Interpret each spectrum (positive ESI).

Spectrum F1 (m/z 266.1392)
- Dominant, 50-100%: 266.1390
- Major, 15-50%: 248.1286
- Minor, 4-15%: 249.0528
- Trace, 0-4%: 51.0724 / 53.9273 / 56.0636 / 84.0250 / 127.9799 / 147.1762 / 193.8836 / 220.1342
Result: The ion is C14H20NO4+. Estimated probability 0.97. RT = 19 s.
Fragment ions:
  266.1390 C14H20NO4+ precursor
  248.1286 C14H18NO3+ loss of H2O
  220.1342 C13H18NO2+ loss of CH2O2

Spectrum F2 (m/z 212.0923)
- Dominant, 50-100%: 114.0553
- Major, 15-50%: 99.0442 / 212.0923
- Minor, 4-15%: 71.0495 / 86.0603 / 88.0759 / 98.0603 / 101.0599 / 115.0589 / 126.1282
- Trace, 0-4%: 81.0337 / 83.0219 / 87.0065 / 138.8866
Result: The ion is C10H14NO4+. Estimated probability 0.99. RT = 30 s.
Fragment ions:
  212.0923 C10H14NO4+ precursor
  114.0553 C5H8NO2+ loss of C5H6O2
  101.0599 C5H9O2+ loss of C5H5NO2
  99.0442 C5H7O2+ loss of C5H7NO2
  98.0603 C5H8NO+ loss of C5H6O3
  88.0759 C4H10NO+ loss of C6H4O3
  86.0603 C4H8NO+ loss of C6H6O3
  71.0495 C4H7O+ loss of C6H7NO3

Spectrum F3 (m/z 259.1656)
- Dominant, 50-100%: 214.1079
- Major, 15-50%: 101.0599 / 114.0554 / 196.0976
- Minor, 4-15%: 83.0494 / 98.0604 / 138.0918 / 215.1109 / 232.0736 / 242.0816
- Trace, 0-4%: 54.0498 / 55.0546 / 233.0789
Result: The ion is C12H23N2O4+. Estimated probability 0.99. RT = 33 s.
Fragment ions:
  214.1079 C10H16NO4+ loss of C2H7N
  196.0976 C10H14NO3+ loss of C2H9NO
  138.0918 C8H12NO+ loss of C4H11NO3
  114.0554 C5H8NO2+ loss of C7H15NO2
  101.0599 C5H9O2+ loss of C7H14N2O2
  98.0604 C5H8NO+ loss of C7H15NO3
  83.0494 C5H7O+ loss of C7H16N2O3

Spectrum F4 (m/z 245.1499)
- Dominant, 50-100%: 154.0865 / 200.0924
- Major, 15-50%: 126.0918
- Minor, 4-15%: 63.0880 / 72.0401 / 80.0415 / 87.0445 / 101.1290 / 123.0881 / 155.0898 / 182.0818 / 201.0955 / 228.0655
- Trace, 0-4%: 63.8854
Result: The ion is C11H21N2O4+. Estimated probability 0.99. RT = 38 s.
Fragment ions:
  200.0924 C9H14NO4+ loss of C2H7N
  182.0818 C9H12NO3+ loss of C2H9NO
  154.0865 C8H12NO2+ loss of C3H9NO2
  126.0918 C7H12NO+ loss of C4H9NO3
  87.0445 C4H7O2+ loss of C7H14N2O2

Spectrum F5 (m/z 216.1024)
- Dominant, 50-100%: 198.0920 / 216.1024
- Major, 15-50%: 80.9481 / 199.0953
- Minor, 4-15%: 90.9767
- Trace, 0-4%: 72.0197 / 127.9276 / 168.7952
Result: Ion C13H14NO2+, likely [M+H]+ of C13H13NO2; structure open. Estimated probability 0.94. RT = 48 s.
Fragment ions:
  216.1024 C13H14NO2+ precursor
  198.0920 C13H12NO+ loss of H2O

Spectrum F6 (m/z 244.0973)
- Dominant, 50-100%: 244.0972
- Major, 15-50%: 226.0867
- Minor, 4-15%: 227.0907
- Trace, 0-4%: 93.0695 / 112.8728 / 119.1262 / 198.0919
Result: Ion C14H14NO3+, likely [M+H]+ of C14H13NO3; structure open. Estimated probability 0.95. RT = 63 s.
Fragment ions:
  244.0972 C14H14NO3+ precursor
  226.0867 C14H12NO2+ loss of H2O
  198.0919 C13H12NO+ loss of CH2O2
  93.0695 C7H9+ loss of C7H5NO3
Candidates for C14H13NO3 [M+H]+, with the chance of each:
  Pyrenoline B, Cc1cc2cc3c(c(O)c2cn1)C(=O)CCC3O (0.10)
  O=C1C=C2C=CC(O)CC23c2ccoc2CCN13 (0.05)
  not listed (0.85)

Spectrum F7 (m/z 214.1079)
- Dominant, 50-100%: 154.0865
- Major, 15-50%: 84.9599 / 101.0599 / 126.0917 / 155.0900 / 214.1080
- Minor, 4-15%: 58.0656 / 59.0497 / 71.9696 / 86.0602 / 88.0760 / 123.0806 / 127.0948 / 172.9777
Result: Ion C10H16NO4+, likely [M+H]+ of C10H15NO4; structure open. Estimated probability 0.90. RT = 115 s.
Fragment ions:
  214.1080 C10H16NO4+ precursor
  154.0865 C8H12NO2+ loss of C2H4O2
  126.0917 C7H12NO+ loss of C3H4O3
  123.0806 C8H11O+ loss of C2H5NO3
  101.0599 C5H9O2+ loss of C5H7NO2
  88.0760 C4H10NO+ loss of C6H6O3
  86.0602 C4H8NO+ loss of C6H8O3
  59.0497 C3H7O+ loss of C7H9NO3
  58.0656 C3H8N+ loss of C7H8O4

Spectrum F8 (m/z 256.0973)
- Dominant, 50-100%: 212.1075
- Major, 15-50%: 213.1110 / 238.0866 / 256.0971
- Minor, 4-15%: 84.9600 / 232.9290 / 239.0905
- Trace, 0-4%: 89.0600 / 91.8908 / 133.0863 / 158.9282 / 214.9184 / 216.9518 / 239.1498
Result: Ion C15H14NO3+, likely [M+H]+ of C15H13NO3; structure open. Estimated probability 0.96. RT = 130 s.
Fragment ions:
  256.0971 C15H14NO3+ precursor
  238.0866 C15H12NO2+ loss of H2O
  212.1075 C14H14NO+ loss of CO2

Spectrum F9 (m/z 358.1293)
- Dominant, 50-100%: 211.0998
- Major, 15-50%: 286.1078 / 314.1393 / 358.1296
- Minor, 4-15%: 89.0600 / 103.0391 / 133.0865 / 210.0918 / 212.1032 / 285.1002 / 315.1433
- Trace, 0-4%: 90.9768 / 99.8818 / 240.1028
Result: Precursor ion composition C19H20NO6+; no structure assigned. RT = 137 s.
Fragment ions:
  358.1296 C19H20NO6+ precursor
  314.1393 C18H20NO4+ loss of CO2
  286.1078 C16H16NO4+ loss of C3H4O2
  285.1002 C16H15NO4+•
  211.0998 C14H13NO+•
  210.0918 C14H12NO+ loss of C5H8O5
  133.0865 C6H13O3+
  103.0391 C4H7O3+
  89.0600 C4H9O2+

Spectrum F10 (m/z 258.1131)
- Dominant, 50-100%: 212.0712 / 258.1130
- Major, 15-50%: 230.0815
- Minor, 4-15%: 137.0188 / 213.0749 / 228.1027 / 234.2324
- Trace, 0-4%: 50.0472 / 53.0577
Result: Ion C15H16NO3+, likely [M+H]+ of C15H15NO3; structure open. Estimated probability 0.91. RT = 143 s.
Fragment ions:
  258.1130 C15H16NO3+ precursor
  230.0815 C13H12NO3+ loss of C2H4
  228.1027 C14H14NO2+ loss of CH2O
  212.0712 C13H10NO2+ loss of C2H6O

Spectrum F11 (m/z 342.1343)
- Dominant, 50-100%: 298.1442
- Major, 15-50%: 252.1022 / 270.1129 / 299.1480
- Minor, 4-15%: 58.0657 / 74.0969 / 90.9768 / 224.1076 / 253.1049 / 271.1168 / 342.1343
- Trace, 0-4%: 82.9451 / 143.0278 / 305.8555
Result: Precursor ion composition C19H20NO5+; no structure assigned. RT = 158 s.
Fragment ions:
  342.1343 C19H20NO5+ precursor
  298.1442 C18H20NO3+ loss of CO2
  270.1129 C16H16NO3+ loss of C3H4O2
  252.1022 C16H14NO2+ loss of C3H6O3
  224.1076 C15H14NO+ loss of C4H6O4
  74.0969 C4H12N+
  58.0657 C3H8N+

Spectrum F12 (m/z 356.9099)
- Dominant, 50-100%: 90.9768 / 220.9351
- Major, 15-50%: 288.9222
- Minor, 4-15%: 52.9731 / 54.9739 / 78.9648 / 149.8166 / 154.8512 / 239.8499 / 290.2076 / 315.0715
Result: Not annotated. RT = 159 s

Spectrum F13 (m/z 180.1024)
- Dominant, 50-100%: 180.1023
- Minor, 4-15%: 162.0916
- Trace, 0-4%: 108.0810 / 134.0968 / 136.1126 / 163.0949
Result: Ion C10H14NO2+, likely [M+H]+ of C10H13NO2; structure open. Estimated probability 0.90. RT = 165 s.
Fragment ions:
  180.1023 C10H14NO2+ precursor
  162.0916 C10H12NO+ loss of H2O
  136.1126 C9H14N+ loss of CO2
  134.0968 C9H12N+ loss of CH2O2
  108.0810 C7H10N+ loss of C3H4O2

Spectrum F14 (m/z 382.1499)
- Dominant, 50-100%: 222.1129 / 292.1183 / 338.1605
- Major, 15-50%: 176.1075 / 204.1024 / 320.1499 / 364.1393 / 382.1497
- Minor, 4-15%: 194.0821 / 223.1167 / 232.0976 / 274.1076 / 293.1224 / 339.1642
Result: The ion is C18H24NO8+. Estimated probability 0.92. RT = 176 s.
Fragment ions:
  382.1497 C18H24NO8+ precursor
  364.1393 C18H22NO7+ loss of H2O
  338.1605 C17H24NO6+ loss of CO2
  320.1499 C17H22NO5+ loss of CH2O3
  292.1183 C15H18NO5+ loss of C3H6O3
  274.1076 C15H16NO4+ loss of C3H8O4
  232.0976 C13H14NO3+ loss of C5H10O5
  222.1129 C12H16NO3+ loss of C6H8O5
  204.1024 C12H14NO2+ loss of C6H10O6
  194.0821 C10H12NO3+ loss of C8H12O5
  176.1075 C11H14NO+

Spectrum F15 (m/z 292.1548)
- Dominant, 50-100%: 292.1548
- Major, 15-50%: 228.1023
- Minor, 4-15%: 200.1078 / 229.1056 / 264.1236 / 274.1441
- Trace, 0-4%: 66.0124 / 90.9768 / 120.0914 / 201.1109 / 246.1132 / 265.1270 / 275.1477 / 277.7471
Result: Ion C16H22NO4+, likely [M+H]+ of C16H21NO4; structure open. Estimated probability 0.97. RT = 177 s.
Fragment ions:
  292.1548 C16H22NO4+ precursor
  274.1441 C16H20NO3+ loss of H2O
  264.1236 C14H18NO4+ loss of C2H4
  246.1132 C14H16NO3+ loss of C2H6O
  228.1023 C14H14NO2+ loss of C2H8O2
  200.1078 C13H14NO+ loss of C3H8O3

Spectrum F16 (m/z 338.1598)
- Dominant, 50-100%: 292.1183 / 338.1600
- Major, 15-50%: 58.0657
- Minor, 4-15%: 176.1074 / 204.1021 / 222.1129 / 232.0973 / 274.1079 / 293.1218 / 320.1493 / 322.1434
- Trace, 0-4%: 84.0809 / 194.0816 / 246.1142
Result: The ion is best explained as C17H24NO6+. Possibly an in-source product of F14. RT = 179 s.
Fragment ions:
  338.1600 C17H24NO6+ precursor
  320.1493 C17H22NO5+ loss of H2O
  292.1183 C15H18NO5+ loss of C2H6O
  274.1079 C15H16NO4+ loss of C2H8O2
  232.0973 C13H14NO3+ loss of C4H10O3
  222.1129 C12H16NO3+ loss of C5H8O3
  204.1021 C12H14NO2+ loss of C5H10O4
  194.0816 C10H12NO3+ loss of C7H12O3
  176.1074 C11H14NO+ loss of C6H10O5
  84.0809 C5H10N+
  58.0657 C3H8N+

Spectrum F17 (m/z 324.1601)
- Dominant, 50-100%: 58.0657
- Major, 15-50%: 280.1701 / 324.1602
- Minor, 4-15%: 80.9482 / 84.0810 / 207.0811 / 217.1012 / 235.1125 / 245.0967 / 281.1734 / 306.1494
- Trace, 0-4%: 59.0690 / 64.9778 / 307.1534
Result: Ion C20H22NO3+, likely [M+H]+ of C20H21NO3; structure open. Estimated probability 0.77. RT = 181 s.
Fragment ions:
  324.1602 C20H22NO3+ precursor
  306.1494 C20H20NO2+ loss of H2O
  280.1701 C19H22NO+ loss of CO2
  245.0967 C18H13O+ loss of C2H9NO2
  235.1125 C17H15O+ loss of C3H7NO2
  217.1012 C17H13+ loss of C3H9NO3
  207.0811 C15H11O+ loss of C5H11NO2
  84.0810 C5H10N+
  58.0657 C3H8N+
Candidates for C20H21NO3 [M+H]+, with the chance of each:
  CN(C)CCC=C1c2ccccc2COc2ccc(C(=O)O)cc21 (0.40)
  not listed (0.60)

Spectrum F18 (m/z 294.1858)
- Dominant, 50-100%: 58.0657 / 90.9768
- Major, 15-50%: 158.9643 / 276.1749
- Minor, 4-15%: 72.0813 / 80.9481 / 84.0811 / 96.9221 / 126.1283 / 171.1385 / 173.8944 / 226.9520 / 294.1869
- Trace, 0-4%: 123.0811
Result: Ion C20H24NO+, likely [M+H]+ of C20H23NO; structure open. Class: Dibenzocycloheptenes. Estimated probability 0.96. RT = 214 s.
Fragment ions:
  294.1869 C20H24NO+ precursor
  276.1749 C20H22N+ loss of H2O
  126.1283 C8H16N+ loss of C12H8O
  84.0811 C5H10N+
  72.0813 C4H10N+
  58.0657 C3H8N+
Candidates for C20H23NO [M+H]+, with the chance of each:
  E-10-Hydroxyamitriptyline, CN(C)CCC=C1c2ccccc2CC(O)c2ccccc21 (0.30)
  CN(C)CCCC1(O)c2ccccc2C=Cc2ccccc21 (0.14)
  CN(C)CCCC1(O)C=c2ccccc2=Cc2ccccc21 (0.06)
  not listed (0.50)

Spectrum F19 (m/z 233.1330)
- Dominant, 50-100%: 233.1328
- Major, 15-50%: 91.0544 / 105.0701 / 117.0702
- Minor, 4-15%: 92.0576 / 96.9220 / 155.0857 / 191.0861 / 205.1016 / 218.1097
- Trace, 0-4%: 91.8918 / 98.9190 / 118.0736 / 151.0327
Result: The ion is C18H17+. Estimated probability 1.00. RT = 230 s.
Fragment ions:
  233.1328 C18H17+ precursor
  218.1097 C17H14+•
  205.1016 C16H13+ loss of C2H4
  191.0861 C15H11+ loss of C3H6
  155.0857 C12H11+ loss of C6H6
  117.0702 C9H9+ loss of C9H8
  105.0701 C8H9+ loss of C10H8
  91.0544 C7H7+ loss of C11H10
Candidates, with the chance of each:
  C=CC=C1c2ccccc2CCc2ccccc21 as [M+H]+ (0.11)
  OCCC=C1c2ccccc2CCc2ccccc21 as [M+H-H2O]+ (0.03)
  not listed (0.86)

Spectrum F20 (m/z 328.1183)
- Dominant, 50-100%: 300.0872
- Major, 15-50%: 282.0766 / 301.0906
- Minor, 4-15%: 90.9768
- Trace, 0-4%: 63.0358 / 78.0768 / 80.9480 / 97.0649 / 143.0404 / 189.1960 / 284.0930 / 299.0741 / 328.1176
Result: Ion C18H18NO5+, likely [M+H]+ of C18H17NO5; structure open. Estimated probability 0.92. RT = 234 s.
Fragment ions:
  328.1176 C18H18NO5+ precursor
  300.0872 C16H14NO5+ loss of C2H4
  282.0766 C16H12NO4+ loss of C2H6O

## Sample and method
Instrument: Q Exactive
Run type: pooled QC
Data set: U19 T1000 Serum Untargeted Metabolomics
